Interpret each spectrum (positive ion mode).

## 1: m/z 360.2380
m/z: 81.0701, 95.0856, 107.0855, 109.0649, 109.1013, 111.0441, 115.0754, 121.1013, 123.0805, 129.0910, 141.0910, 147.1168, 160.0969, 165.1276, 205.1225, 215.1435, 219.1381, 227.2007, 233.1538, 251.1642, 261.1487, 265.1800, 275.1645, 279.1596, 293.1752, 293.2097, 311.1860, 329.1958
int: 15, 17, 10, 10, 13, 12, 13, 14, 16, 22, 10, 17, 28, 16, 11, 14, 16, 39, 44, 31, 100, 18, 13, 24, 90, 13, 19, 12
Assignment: Ion formula C18H34NO6+; adduct and structure open. Confidence 1.00. tR 588 s.
Peaks:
- 81.0701 = C6H9+
- 95.0856 = C7H11+
- 107.0855 = C8H11+
- 109.0649 = C7H9O+
- 109.1013 = C8H13+
- 111.0441 = C6H7O2+
- 115.0754 = C6H11O2+
- 121.1013 = C9H13+
- 123.0805 = C8H11O+
- 129.0910 = C7H13O2+
- 141.0910 = C8H13O2+
- 147.1168 = C11H15+
- 160.0969 = C7H14NO3+
- 165.1276 = C11H17O+
- 215.1435 = C15H19O+
- 227.2007 = C14H27O2+
- 233.1538 = C15H21O2+
- 251.1642 = C15H23O3+
- 261.1487 = C16H21O3+ (C2H13NO3 lost)
- 265.1800 = C16H25O3+ (C2H9NO3 lost)
- 275.1645 = C17H23O3+ (CH11NO3 lost)
- 279.1596 = C16H23O4+ (C2H11NO2 lost)
- 293.1752 = C17H25O4+ (CH9NO2 lost)
- 311.1860 = C17H27O5+ (CH7NO lost)
- 329.1958 = C17H29O6+ (CH5N lost)

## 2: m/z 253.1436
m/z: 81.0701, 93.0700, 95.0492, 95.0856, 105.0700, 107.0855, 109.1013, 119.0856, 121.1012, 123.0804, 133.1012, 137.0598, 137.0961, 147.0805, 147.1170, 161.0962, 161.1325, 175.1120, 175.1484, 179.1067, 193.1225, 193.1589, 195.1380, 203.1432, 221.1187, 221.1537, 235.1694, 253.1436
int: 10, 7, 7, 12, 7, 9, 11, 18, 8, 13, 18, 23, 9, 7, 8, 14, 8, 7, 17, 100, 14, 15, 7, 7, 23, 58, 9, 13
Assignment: C14H21O4+; most likely C14H20O4 as [M+H]+. No structure assigned. Confidence 0.95. tR 581 s.
Peaks:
- 81.0701 = C6H9+
- 93.0700 = C7H9+
- 95.0492 = C6H7O+
- 95.0856 = C7H11+
- 105.0700 = C8H9+
- 107.0855 = C8H11+
- 109.1013 = C8H13+
- 119.0856 = C9H11+
- 121.1012 = C9H13+
- 123.0804 = C8H11O+
- 133.1012 = C10H13+
- 137.0598 = C8H9O2+
- 137.0961 = C9H13O+
- 147.0805 = C10H11O+
- 147.1170 = C11H15+
- 161.0962 = C11H13O+ (C3H8O3 lost)
- 161.1325 = C12H17+ (C2H4O4 lost)
- 175.1120 = C12H15O+ (C2H6O3 lost)
- 175.1484 = C13H19+ (CH2O4 lost)
- 179.1067 = C11H15O2+ (C3H6O2 lost)
- 193.1225 = C12H17O2+ (C2H4O2 lost)
- 195.1380 = C12H19O2+ (C2H2O2 lost)
- 253.1436 = C14H21O4+ (precursor)

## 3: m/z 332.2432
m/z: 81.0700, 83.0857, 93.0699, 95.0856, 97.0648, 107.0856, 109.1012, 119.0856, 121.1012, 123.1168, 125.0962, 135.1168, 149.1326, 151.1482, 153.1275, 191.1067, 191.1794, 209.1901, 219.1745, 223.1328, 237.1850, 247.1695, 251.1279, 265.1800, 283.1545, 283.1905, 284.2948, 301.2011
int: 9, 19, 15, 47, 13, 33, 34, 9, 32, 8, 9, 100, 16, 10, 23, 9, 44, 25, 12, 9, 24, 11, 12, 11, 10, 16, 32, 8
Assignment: C17H34NO5+; most likely C17H30O5 as [M+NH4]+. No structure assigned. Confidence 0.95. tR 587 s.
Peaks:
- 81.0700 = C6H9+
- 83.0857 = C6H11+
- 93.0699 = C7H9+
- 95.0856 = C7H11+
- 97.0648 = C6H9O+
- 107.0856 = C8H11+
- 109.1012 = C8H13+
- 119.0856 = C9H11+
- 121.1012 = C9H13+
- 123.1168 = C9H15+
- 125.0962 = C8H13O+
- 135.1168 = C10H15+
- 149.1326 = C11H17+
- 151.1482 = C11H19+
- 153.1275 = C10H17O+
- 191.1794 = C14H23+
- 209.1901 = C14H25O+
- 219.1745 = C15H23O+
- 237.1850 = C15H25O2+ (C2H9NO3 lost)
- 247.1695 = C16H23O2+ (CH11NO3 lost)
- 265.1800 = C16H25O3+ (CH9NO2 lost)
- 283.1905 = C16H27O4+ (CH7NO lost)
- 301.2011 = C16H29O5+ (CH5N lost)

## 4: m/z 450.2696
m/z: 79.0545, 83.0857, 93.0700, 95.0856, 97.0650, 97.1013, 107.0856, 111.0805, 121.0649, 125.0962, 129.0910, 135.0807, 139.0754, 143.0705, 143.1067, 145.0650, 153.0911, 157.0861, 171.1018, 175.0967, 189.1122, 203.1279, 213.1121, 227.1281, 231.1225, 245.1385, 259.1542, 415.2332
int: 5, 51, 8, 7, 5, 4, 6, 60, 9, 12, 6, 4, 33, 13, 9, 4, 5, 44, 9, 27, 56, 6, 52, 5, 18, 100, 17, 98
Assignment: C21H40NO9+; most likely C21H36O9 as [M+NH4]+. No structure assigned. Class: Glycerolipids. Confidence 1.00. tR 578 s.
Peaks:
- 79.0545 = C6H7+
- 83.0857 = C6H11+
- 93.0700 = C7H9+
- 95.0856 = C7H11+
- 97.0650 = C6H9O+
- 97.1013 = C7H13+
- 107.0856 = C8H11+
- 111.0805 = C7H11O+
- 121.0649 = C8H9O+
- 125.0962 = C8H13O+
- 129.0910 = C7H13O2+
- 135.0807 = C9H11O+
- 139.0754 = C8H11O2+
- 143.0705 = C7H11O3+
- 143.1067 = C8H15O2+
- 145.0650 = C10H9O+
- 153.0911 = C9H13O2+
- 157.0861 = C8H13O3+
- 171.1018 = C9H15O3+
- 175.0967 = C8H15O4+
- 189.1122 = C9H17O4+
- 203.1279 = C10H19O4+
- 213.1121 = C11H17O4+
- 227.1281 = C12H19O4+
- 231.1225 = C11H19O5+
- 245.1385 = C12H21O5+
- 259.1542 = C13H23O5+
- 415.2332 = C21H35O8+ (H2O + NH3 lost)

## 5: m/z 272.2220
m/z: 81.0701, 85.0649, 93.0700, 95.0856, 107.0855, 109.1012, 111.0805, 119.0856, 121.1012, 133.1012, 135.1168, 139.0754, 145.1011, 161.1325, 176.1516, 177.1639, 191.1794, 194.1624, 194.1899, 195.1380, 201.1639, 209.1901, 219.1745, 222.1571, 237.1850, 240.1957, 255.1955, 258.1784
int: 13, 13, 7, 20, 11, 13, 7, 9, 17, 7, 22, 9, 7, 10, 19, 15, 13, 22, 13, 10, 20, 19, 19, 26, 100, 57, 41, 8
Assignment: Ion formula C15H30NO3+; adduct and structure open. Confidence 1.00. tR 586 s.
Peaks:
- 81.0701 = C6H9+
- 85.0649 = C5H9O+
- 93.0700 = C7H9+
- 95.0856 = C7H11+
- 107.0855 = C8H11+
- 109.1012 = C8H13+
- 111.0805 = C7H11O+
- 119.0856 = C9H11+
- 121.1012 = C9H13+
- 133.1012 = C10H13+
- 135.1168 = C10H15+
- 139.0754 = C8H11O2+
- 145.1011 = C11H13+
- 161.1325 = C12H17+
- 177.1639 = C13H21+ (C2H9NO3 lost)
- 191.1794 = C14H23+ (CH7NO3 lost)
- 194.1899 = C13H24N+ (C2H6O3 lost)
- 195.1380 = C12H19O2+ (C3H11NO lost)
- 201.1639 = C15H21+ (H9NO3 lost)
- 209.1901 = C14H25O+ (CH5NO2 lost)
- 219.1745 = C15H23O+ (2 H2O + NH3 lost)
- 237.1850 = C15H25O2+ (H2O + NH3 lost)
- 240.1957 = C14H26NO2+ (CH4O lost)
- 255.1955 = C15H27O3+ (NH3 lost)

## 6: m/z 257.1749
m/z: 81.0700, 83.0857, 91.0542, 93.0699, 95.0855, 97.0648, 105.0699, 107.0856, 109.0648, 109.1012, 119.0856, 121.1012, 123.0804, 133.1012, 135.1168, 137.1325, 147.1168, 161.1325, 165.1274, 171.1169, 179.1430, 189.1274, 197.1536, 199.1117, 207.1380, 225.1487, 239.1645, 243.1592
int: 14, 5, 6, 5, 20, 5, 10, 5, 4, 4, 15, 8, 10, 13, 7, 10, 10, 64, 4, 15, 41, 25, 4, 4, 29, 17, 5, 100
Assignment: Ion formula C14H25O4+; adduct and structure open. Confidence 1.00. tR 581 s.
Peaks:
- 81.0700 = C6H9+
- 83.0857 = C6H11+
- 91.0542 = C7H7+
- 93.0699 = C7H9+
- 95.0855 = C7H11+
- 97.0648 = C6H9O+
- 105.0699 = C8H9+
- 107.0856 = C8H11+
- 109.0648 = C7H9O+
- 119.0856 = C9H11+
- 121.1012 = C9H13+
- 123.0804 = C8H11O+
- 133.1012 = C10H13+
- 135.1168 = C10H15+
- 137.1325 = C10H17+
- 147.1168 = C11H15+
- 161.1325 = C12H17+ (C2H8O4 lost)
- 165.1274 = C11H17O+ (C3H8O3 lost)
- 171.1169 = C13H15+ (CH10O4 lost)
- 179.1430 = C12H19O+ (C2H6O3 lost)
- 189.1274 = C13H17O+ (CH8O3 lost)
- 197.1536 = C12H21O2+ (C2H4O2 lost)
- 207.1380 = C13H19O2+ (CH6O2 lost)
- 225.1487 = C13H21O3+ (CH4O lost)
- 239.1645 = C14H23O3+ (H2O lost)
- 243.1592 = C13H23O4+ (CH2 lost)

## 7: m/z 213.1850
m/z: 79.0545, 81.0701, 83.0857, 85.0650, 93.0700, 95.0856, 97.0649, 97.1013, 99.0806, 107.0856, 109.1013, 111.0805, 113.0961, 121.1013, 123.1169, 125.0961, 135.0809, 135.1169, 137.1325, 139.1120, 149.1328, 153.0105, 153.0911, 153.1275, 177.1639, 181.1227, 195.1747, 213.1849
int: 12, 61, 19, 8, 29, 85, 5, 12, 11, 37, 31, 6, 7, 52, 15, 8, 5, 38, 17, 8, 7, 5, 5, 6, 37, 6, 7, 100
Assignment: C13H25O2+; most likely C13H24O2 as [M+H]+. No structure assigned. Confidence 0.91. tR 577 s.
Peaks:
- 79.0545 = C6H7+
- 81.0701 = C6H9+
- 83.0857 = C6H11+
- 85.0650 = C5H9O+
- 93.0700 = C7H9+
- 95.0856 = C7H11+
- 97.0649 = C6H9O+
- 97.1013 = C7H13+
- 99.0806 = C6H11O+
- 107.0856 = C8H11+
- 109.1013 = C8H13+
- 111.0805 = C7H11O+
- 113.0961 = C7H13O+
- 123.1169 = C9H15+ (C4H10O2 lost)
- 125.0961 = C8H13O+ (C5H12O lost)
- 135.1169 = C10H15+ (C3H10O2 lost)
- 137.1325 = C10H17+ (C3H8O2 lost)
- 139.1120 = C9H15O+ (C4H10O lost)
- 149.1328 = C11H17+ (C2H8O2 lost)
- 153.1275 = C10H17O+ (C3H8O lost)
- 177.1639 = C13H21+ (2 H2O lost)
- 195.1747 = C13H23O+ (H2O lost)
- 213.1849 = C13H25O2+ (precursor)

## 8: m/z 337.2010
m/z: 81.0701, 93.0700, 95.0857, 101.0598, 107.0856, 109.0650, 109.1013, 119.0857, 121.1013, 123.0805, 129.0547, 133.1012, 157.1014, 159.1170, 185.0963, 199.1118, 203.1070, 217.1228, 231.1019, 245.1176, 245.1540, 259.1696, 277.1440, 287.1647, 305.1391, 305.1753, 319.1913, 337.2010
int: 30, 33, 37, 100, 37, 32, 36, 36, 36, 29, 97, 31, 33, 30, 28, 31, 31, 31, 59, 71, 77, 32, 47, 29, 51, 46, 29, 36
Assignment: Ion formula C19H29O5+; adduct and structure open. Confidence 0.98. tR 579 s.
Peaks:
- 81.0701 = C6H9+
- 93.0700 = C7H9+
- 95.0857 = C7H11+
- 101.0598 = C5H9O2+
- 107.0856 = C8H11+
- 109.0650 = C7H9O+
- 109.1013 = C8H13+
- 119.0857 = C9H11+
- 121.1013 = C9H13+
- 123.0805 = C8H11O+
- 129.0547 = C6H9O3+
- 133.1012 = C10H13+
- 157.1014 = C12H13+
- 159.1170 = C12H15+
- 185.0963 = C13H13O+
- 203.1070 = C13H15O2+
- 217.1228 = C14H17O2+
- 245.1540 = C16H21O2+ (C3H8O3 lost)
- 259.1696 = C17H23O2+ (C2H6O3 lost)
- 277.1440 = C16H21O4+ (C3H8O lost)
- 287.1647 = C18H23O3+ (CH6O2 lost)
- 305.1753 = C18H25O4+ (CH4O lost)
- 319.1913 = C19H27O4+ (H2O lost)
- 337.2010 = C19H29O5+ (precursor)

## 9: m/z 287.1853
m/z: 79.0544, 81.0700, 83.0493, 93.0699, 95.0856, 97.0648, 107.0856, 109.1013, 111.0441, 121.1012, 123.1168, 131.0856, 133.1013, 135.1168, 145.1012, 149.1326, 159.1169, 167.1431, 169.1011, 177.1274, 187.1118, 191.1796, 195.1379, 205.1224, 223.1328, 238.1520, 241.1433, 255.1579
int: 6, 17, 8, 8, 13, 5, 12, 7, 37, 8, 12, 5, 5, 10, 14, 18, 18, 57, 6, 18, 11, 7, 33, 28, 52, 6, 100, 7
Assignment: C15H27O5+; most likely C15H26O5 as [M+H]+. No structure assigned. Confidence 0.99. tR 587 s.
Peaks:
- 79.0544 = C6H7+
- 81.0700 = C6H9+
- 83.0493 = C5H7O+
- 93.0699 = C7H9+
- 95.0856 = C7H11+
- 97.0648 = C6H9O+
- 107.0856 = C8H11+
- 109.1013 = C8H13+
- 111.0441 = C6H7O2+
- 121.1012 = C9H13+
- 123.1168 = C9H15+
- 131.0856 = C10H11+
- 133.1013 = C10H13+
- 135.1168 = C10H15+
- 145.1012 = C11H13+
- 149.1326 = C11H17+
- 159.1169 = C12H15+
- 167.1431 = C11H19O+
- 169.1011 = C13H13+
- 177.1274 = C12H17O+
- 187.1118 = C13H15O+
- 191.1796 = C14H23+ (CH4O5 lost)
- 195.1379 = C12H19O2+ (C3H8O3 lost)
- 205.1224 = C13H17O2+ (C2H10O3 lost)
- 223.1328 = C13H19O3+ (C2H8O2 lost)
- 241.1433 = C13H21O4+ (C2H6O lost)

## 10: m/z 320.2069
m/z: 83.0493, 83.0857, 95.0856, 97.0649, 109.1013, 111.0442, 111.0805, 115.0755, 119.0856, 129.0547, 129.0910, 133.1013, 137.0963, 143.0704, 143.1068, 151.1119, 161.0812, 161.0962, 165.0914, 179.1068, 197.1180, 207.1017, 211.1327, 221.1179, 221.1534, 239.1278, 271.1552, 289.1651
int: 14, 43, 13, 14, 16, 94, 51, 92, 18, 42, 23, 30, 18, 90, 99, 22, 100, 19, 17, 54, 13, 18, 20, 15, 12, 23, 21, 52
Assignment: C15H30NO6+; most likely C15H26O6 as [M+NH4]+. No structure assigned. Confidence 0.97. tR 580 s.
Peaks:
- 83.0493 = C5H7O+
- 83.0857 = C6H11+
- 95.0856 = C7H11+
- 97.0649 = C6H9O+
- 109.1013 = C8H13+
- 111.0442 = C6H7O2+
- 111.0805 = C7H11O+
- 115.0755 = C6H11O2+
- 119.0856 = C9H11+
- 129.0547 = C6H9O3+
- 129.0910 = C7H13O2+
- 133.1013 = C10H13+
- 137.0963 = C9H13O+
- 143.0704 = C7H11O3+
- 143.1068 = C8H15O2+
- 151.1119 = C10H15O+
- 161.0812 = C7H13O4+
- 161.0962 = C11H13O+
- 165.0914 = C10H13O2+
- 207.1017 = C12H15O3+
- 211.1327 = C12H19O3+
- 221.1179 = C13H17O3+ (C2H13NO3 lost)
- 221.1534 = C14H21O2+ (CH9NO4 lost)
- 239.1278 = C13H19O4+ (C2H11NO2 lost)
- 289.1651 = C14H25O6+ (CH5N lost)

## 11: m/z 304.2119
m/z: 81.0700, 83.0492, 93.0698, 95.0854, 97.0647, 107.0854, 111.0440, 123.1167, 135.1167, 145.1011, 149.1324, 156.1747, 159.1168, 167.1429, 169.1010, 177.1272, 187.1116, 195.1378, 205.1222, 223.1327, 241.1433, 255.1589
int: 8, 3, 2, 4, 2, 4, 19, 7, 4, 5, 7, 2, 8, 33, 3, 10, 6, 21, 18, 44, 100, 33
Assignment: Ion formula C15H30NO5+; adduct and structure open. Confidence 1.00. tR 586 s.
Peaks:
- 81.0700 = C6H9+
- 95.0854 = C7H11+
- 107.0854 = C8H11+
- 111.0440 = C6H7O2+
- 123.1167 = C9H15+
- 145.1011 = C11H13+
- 149.1324 = C11H17+
- 159.1168 = C12H15+
- 167.1429 = C11H19O+
- 177.1272 = C12H17O+
- 187.1116 = C13H15O+
- 195.1378 = C12H19O2+
- 205.1222 = C13H17O2+ (C2H13NO3 lost)
- 223.1327 = C13H19O3+ (C2H11NO2 lost)
- 241.1433 = C13H21O4+ (C2H9NO lost)
- 255.1589 = C14H23O4+ (CH7NO lost)

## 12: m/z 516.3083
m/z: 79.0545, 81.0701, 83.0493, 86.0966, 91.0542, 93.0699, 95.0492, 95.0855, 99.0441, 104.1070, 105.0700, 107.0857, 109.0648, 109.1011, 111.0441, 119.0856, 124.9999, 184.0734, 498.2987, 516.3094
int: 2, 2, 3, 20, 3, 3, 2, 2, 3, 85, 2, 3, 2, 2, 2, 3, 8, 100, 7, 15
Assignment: Level 3: LPC 18:4 | C26H46NO7P | [M+H]+. The chain is known only by its carbons and double bonds. tR 577 s.
Peaks:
- 86.0966 = C5H12N+
- 104.1070 = C5H14NO+
- 124.9999 = C2H6O4P+
- 184.0734 = C5H15NO4P+
- 498.2987 = C26H45NO6P+ (H2O lost)
- 516.3094 = C26H47NO7P+ (precursor)

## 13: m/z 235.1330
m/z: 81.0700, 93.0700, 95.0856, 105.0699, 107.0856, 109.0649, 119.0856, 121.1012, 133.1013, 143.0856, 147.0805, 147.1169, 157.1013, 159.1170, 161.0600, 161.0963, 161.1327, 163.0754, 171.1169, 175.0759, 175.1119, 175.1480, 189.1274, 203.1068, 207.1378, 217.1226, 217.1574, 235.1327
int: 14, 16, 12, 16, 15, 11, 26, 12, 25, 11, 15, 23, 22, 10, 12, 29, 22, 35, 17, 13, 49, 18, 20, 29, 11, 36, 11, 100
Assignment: Ion formula C14H19O3+; adduct and structure open. Confidence 1.00. tR 583 s.
Peaks:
- 81.0700 = C6H9+
- 93.0700 = C7H9+
- 95.0856 = C7H11+
- 105.0699 = C8H9+
- 107.0856 = C8H11+
- 109.0649 = C7H9O+
- 119.0856 = C9H11+
- 121.1012 = C9H13+
- 133.1013 = C10H13+
- 143.0856 = C11H11+ (C3H8O3 lost)
- 147.0805 = C10H11O+ (C4H8O2 lost)
- 147.1169 = C11H15+ (C3H4O3 lost)
- 157.1013 = C12H13+ (C2H6O3 lost)
- 159.1170 = C12H15+ (C2H4O3 lost)
- 161.0600 = C10H9O2+ (C4H10O lost)
- 161.0963 = C11H13O+ (C3H6O2 lost)
- 161.1327 = C12H17+ (C2H2O3 lost)
- 163.0754 = C10H11O2+ (C4H8O lost)
- 171.1169 = C13H15+ (CH2O2 + H2O lost)
- 175.0759 = C11H11O2+ (C3H8O lost)
- 175.1119 = C12H15O+ (C2H4O2 lost)
- 189.1274 = C13H17O+ (CH2O2 lost)
- 203.1068 = C13H15O2+ (CH4O lost)
- 207.1378 = C13H19O2+ (CO lost)
- 217.1226 = C14H17O2+ (H2O lost)
- 235.1327 = C14H19O3+ (precursor)

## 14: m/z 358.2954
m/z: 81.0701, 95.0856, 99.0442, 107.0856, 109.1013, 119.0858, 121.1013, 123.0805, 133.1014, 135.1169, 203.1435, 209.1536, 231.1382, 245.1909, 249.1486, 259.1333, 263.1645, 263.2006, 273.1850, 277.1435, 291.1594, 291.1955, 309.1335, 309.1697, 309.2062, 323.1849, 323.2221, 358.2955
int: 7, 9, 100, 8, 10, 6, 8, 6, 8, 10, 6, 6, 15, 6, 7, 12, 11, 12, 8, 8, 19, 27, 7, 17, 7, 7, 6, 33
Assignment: Ion formula C20H40NO4+; adduct and structure open. Confidence 0.99. tR 579 s.
Peaks:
- 81.0701 = C6H9+
- 95.0856 = C7H11+
- 99.0442 = C5H7O2+
- 107.0856 = C8H11+
- 109.1013 = C8H13+
- 119.0858 = C9H11+
- 121.1013 = C9H13+
- 123.0805 = C8H11O+
- 133.1014 = C10H13+
- 135.1169 = C10H15+
- 245.1909 = C17H25O+
- 263.2006 = C17H27O2+ (C3H13NO2 lost)
- 358.2955 = C20H40NO4+ (precursor)

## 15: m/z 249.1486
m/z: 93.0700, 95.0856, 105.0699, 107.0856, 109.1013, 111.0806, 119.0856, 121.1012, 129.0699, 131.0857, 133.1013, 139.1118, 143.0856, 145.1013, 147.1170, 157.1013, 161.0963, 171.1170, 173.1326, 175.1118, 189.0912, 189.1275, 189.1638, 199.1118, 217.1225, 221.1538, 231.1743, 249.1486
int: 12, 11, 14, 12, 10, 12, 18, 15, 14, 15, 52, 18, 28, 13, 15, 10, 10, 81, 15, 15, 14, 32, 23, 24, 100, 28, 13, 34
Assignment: Ion formula C15H21O3+; adduct and structure open. Confidence 1.00. tR 576 s.
Peaks:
- 93.0700 = C7H9+
- 95.0856 = C7H11+
- 105.0699 = C8H9+
- 107.0856 = C8H11+
- 109.1013 = C8H13+
- 111.0806 = C7H11O+
- 119.0856 = C9H11+
- 121.1012 = C9H13+
- 129.0699 = C10H9+
- 131.0857 = C10H11+
- 133.1013 = C10H13+
- 139.1118 = C9H15O+
- 143.0856 = C11H11+
- 145.1013 = C11H13+
- 147.1170 = C11H15+
- 157.1013 = C12H13+ (C3H8O3 lost)
- 161.0963 = C11H13O+ (C4H8O2 lost)
- 171.1170 = C13H15+ (C2H6O3 lost)
- 173.1326 = C13H17+ (C2H4O3 lost)
- 175.1118 = C12H15O+ (C3H6O2 lost)
- 189.0912 = C12H13O2+ (C3H8O lost)
- 189.1275 = C13H17O+ (C2H4O2 lost)
- 199.1118 = C14H15O+ (CH6O2 lost)
- 217.1225 = C14H17O2+ (CH4O lost)
- 221.1538 = C14H21O2+ (CO lost)
- 249.1486 = C15H21O3+ (precursor)

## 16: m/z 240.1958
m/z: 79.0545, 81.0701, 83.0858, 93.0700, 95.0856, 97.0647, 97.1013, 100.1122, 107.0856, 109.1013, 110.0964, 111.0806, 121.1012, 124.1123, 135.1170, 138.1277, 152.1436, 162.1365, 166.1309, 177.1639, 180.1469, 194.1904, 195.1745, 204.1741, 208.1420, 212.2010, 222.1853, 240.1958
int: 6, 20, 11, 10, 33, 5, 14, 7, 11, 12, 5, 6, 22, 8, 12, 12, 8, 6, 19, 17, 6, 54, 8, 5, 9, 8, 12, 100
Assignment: Ion formula C14H26NO2+; adduct and structure open. Confidence 1.00. tR 582 s.
Peaks:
- 79.0545 = C6H7+
- 81.0701 = C6H9+
- 83.0858 = C6H11+
- 93.0700 = C7H9+
- 95.0856 = C7H11+
- 97.0647 = C6H9O+
- 97.1013 = C7H13+
- 100.1122 = C6H14N+
- 107.0856 = C8H11+
- 109.1013 = C8H13+
- 110.0964 = C7H12N+
- 111.0806 = C7H11O+
- 121.1012 = C9H13+
- 124.1123 = C8H14N+
- 135.1170 = C10H15+
- 138.1277 = C9H16N+
- 152.1436 = C10H18N+ (C4H8O2 lost)
- 177.1639 = C13H21+ (CH5NO2 lost)
- 194.1904 = C13H24N+ (CH2O2 lost)
- 195.1745 = C13H23O+ (CH3NO lost)
- 204.1741 = C14H22N+ (2 H2O lost)
- 212.2010 = C13H26NO+ (CO lost)
- 222.1853 = C14H24NO+ (H2O lost)
- 240.1958 = C14H26NO2+ (precursor)

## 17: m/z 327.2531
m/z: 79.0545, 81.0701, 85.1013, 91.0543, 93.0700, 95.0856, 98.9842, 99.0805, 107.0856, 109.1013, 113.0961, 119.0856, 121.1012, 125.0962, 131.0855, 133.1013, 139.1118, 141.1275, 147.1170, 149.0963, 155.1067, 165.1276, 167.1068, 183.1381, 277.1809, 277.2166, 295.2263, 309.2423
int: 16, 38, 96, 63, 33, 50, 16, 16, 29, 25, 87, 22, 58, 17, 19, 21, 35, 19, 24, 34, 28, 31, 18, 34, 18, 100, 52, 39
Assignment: C19H35O4+; most likely C19H34O4 as [M+H]+. No structure assigned. Confidence 0.94. tR 583 s.
Peaks:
- 79.0545 = C6H7+
- 81.0701 = C6H9+
- 85.1013 = C6H13+
- 91.0543 = C7H7+
- 93.0700 = C7H9+
- 95.0856 = C7H11+
- 99.0805 = C6H11O+
- 107.0856 = C8H11+
- 109.1013 = C8H13+
- 113.0961 = C7H13O+
- 119.0856 = C9H11+
- 121.1012 = C9H13+
- 125.0962 = C8H13O+
- 131.0855 = C10H11+
- 133.1013 = C10H13+
- 139.1118 = C9H15O+
- 141.1275 = C9H17O+
- 147.1170 = C11H15+
- 149.0963 = C10H13O+
- 155.1067 = C9H15O2+
- 165.1276 = C11H17O+
- 167.1068 = C10H15O2+
- 183.1381 = C11H19O2+
- 277.2166 = C18H29O2+ (CH6O2 lost)
- 295.2263 = C18H31O3+ (CH4O lost)
- 309.2423 = C19H33O3+ (H2O lost)

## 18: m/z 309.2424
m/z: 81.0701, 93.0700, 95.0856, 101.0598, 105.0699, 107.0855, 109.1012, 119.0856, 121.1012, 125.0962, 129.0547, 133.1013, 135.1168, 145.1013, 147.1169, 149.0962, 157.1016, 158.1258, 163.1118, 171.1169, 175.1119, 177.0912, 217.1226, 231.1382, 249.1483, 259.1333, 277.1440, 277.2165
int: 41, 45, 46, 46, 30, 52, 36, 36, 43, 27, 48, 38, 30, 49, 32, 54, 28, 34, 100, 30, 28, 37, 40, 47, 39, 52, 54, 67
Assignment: Ion formula C19H33O3+; adduct and structure open. Confidence 1.00. tR 583 s.
Peaks:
- 81.0701 = C6H9+
- 93.0700 = C7H9+
- 95.0856 = C7H11+
- 101.0598 = C5H9O2+
- 105.0699 = C8H9+
- 107.0855 = C8H11+
- 109.1012 = C8H13+
- 119.0856 = C9H11+
- 121.1012 = C9H13+
- 125.0962 = C8H13O+
- 129.0547 = C6H9O3+
- 133.1013 = C10H13+
- 135.1168 = C10H15+
- 145.1013 = C11H13+
- 147.1169 = C11H15+
- 149.0962 = C10H13O+
- 157.1016 = C12H13+
- 163.1118 = C11H15O+
- 277.2165 = C18H29O2+ (CH4O lost)

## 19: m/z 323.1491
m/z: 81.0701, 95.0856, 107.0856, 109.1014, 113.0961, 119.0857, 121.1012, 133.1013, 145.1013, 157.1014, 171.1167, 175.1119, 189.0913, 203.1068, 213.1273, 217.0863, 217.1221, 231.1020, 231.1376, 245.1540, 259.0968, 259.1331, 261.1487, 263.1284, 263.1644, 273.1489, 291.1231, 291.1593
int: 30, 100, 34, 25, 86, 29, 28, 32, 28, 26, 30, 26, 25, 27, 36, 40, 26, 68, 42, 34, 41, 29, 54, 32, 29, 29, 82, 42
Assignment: Ion formula C17H23O6+; adduct and structure open. Confidence 1.00. tR 578 s.
Peaks:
- 81.0701 = C6H9+
- 95.0856 = C7H11+
- 107.0856 = C8H11+
- 109.1014 = C8H13+
- 113.0961 = C7H13O+
- 119.0857 = C9H11+
- 121.1012 = C9H13+
- 133.1013 = C10H13+
- 145.1013 = C11H13+
- 157.1014 = C12H13+
- 171.1167 = C13H15+
- 175.1119 = C12H15O+
- 189.0913 = C12H13O2+
- 203.1068 = C13H15O2+
- 213.1273 = C15H17O+
- 217.0863 = C13H13O3+
- 217.1221 = C14H17O2+
- 231.1020 = C14H15O3+ (C3H8O3 lost)
- 231.1376 = C15H19O2+ (C2H4O4 lost)
- 245.1540 = C16H21O2+ (CH2O4 lost)
- 259.0968 = C15H15O4+ (C2H8O2 lost)
- 259.1331 = C16H19O3+ (CH2O2 + H2O lost)
- 261.1487 = C16H21O3+ (CH2O3 lost)
- 263.1284 = C15H19O4+ (C2H4O2 lost)
- 291.1231 = C16H19O5+ (CH4O lost)

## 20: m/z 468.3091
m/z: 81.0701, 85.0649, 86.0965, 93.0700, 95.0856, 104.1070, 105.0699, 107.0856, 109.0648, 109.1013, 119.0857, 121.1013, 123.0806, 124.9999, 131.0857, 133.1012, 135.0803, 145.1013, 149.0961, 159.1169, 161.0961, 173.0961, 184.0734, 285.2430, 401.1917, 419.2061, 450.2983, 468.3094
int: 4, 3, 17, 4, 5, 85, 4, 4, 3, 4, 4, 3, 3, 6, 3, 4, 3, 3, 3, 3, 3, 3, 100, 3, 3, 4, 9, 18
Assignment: Fragments are those of a lysophosphatidylcholine. Mass fits LPC 14:0, C22H46NO7P, as [M+H]+. Branching and the place of the chain on the backbone are not determined. tR 588 s.
Peaks:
- 81.0701 = C6H9+
- 86.0965 = C5H12N+
- 95.0856 = C7H11+
- 104.1070 = C5H14NO+
- 109.1013 = C8H13+
- 124.9999 = C2H6O4P+
- 184.0734 = C5H15NO4P+
- 450.2983 = C22H45NO6P+ (H2O lost)
- 468.3094 = C22H47NO7P+ (precursor)

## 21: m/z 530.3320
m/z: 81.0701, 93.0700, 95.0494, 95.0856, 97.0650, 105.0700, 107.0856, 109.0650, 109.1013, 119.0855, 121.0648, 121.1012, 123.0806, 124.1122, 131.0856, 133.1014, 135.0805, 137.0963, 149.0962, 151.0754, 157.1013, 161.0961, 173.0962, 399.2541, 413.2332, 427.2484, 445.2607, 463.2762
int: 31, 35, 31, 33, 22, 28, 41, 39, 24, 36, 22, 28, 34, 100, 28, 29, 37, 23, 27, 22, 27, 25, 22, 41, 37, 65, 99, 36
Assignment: Ion formula C27H48NO9+; adduct and structure open. Confidence 0.97. tR 578 s.
Peaks:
- 81.0701 = C6H9+
- 93.0700 = C7H9+
- 95.0494 = C6H7O+
- 95.0856 = C7H11+
- 97.0650 = C6H9O+
- 105.0700 = C8H9+
- 107.0856 = C8H11+
- 109.0650 = C7H9O+
- 109.1013 = C8H13+
- 119.0855 = C9H11+
- 121.0648 = C8H9O+
- 121.1012 = C9H13+
- 123.0806 = C8H11O+
- 131.0856 = C10H11+
- 133.1014 = C10H13+
- 135.0805 = C9H11O+
- 137.0963 = C9H13O+
- 149.0962 = C10H13O+
- 151.0754 = C9H11O2+
- 157.1013 = C12H13+
- 161.0961 = C11H13O+
- 173.0962 = C12H13O+
- 399.2541 = C25H35O4+
- 413.2332 = C25H33O5+
- 427.2484 = C26H35O5+

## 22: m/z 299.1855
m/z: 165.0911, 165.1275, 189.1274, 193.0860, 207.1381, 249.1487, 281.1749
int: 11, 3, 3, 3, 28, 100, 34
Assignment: Ion formula C16H27O5+; adduct and structure open. Confidence 1.00. tR 580 s.
Peaks:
- 165.0911 = C10H13O2+
- 207.1381 = C13H19O2+ (C3H8O3 lost)
- 249.1487 = C15H21O3+ (CH6O2 lost)
- 281.1749 = C16H25O4+ (H2O lost)

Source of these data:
Mass spectrometer: Q Exactive
Study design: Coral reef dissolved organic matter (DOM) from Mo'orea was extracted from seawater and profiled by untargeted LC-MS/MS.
Run type: standard
Method: Q Exactive LC-MS/MS, PPL extract
Title: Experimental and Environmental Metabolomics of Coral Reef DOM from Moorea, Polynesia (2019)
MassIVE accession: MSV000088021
